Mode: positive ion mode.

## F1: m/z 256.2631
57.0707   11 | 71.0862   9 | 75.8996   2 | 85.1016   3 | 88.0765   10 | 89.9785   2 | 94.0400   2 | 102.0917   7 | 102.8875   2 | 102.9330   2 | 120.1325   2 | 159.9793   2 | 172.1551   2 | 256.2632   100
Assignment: Ion C16H34NO+, likely [M+H]+ of C16H33NO; structure open. Estimated probability 0.99. tR 2604 s.
Ranked candidates: 4-Dodecylmorpholine, CCCCCCCCCCCCN1CCOCC1 as [M+H]+ (0.10); Lauryldiethanolamine, CCCCCCCCCCCCN(CCO)CCO as [M+H-H2O]+ (0.06); Palmitamide, CCCCCCCCCCCCCCCC(N)=O as [M+H]+ (0.05); other (0.79)
Peaks: 57.0707 C4H9+; 71.0862 C5H11+; 85.1016 C6H13+; 88.0765 C4H10NO+; 102.0917 C5H12NO+; 256.2632 precursor

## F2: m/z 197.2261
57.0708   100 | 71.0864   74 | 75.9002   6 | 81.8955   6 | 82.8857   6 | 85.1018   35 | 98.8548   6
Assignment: Ion formula C14H29+; adduct and structure open. Estimated probability 0.99. tR 2606 s.
Ranked candidates for C14H30O [M+H-H2O]+: tetradecan-1-ol, CCCCCCCCCCCCCCO (0.25); other (0.75)
Peaks: 57.0708 C4H9+; 71.0864 C5H11+; 85.1018 C6H13+

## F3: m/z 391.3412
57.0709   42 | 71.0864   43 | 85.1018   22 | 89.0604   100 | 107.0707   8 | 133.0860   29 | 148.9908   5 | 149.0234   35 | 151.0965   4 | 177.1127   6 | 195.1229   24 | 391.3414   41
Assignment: Ion formula C22H47O5+; adduct and structure open. Likely class: Organooxygen compounds. Estimated probability 0.98. tR 2617 s.
Peaks: 57.0709 C4H9+; 71.0864 C5H11+; 85.1018 C6H13+; 107.0707 C4H11O3+; 151.0965 C6H15O4+; 195.1229 C8H19O5+; 391.3414 precursor

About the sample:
Mass spectrometer: Q Exactive
Method: iterative inclusion list acquisition
Material: sewage sludge
Dataset: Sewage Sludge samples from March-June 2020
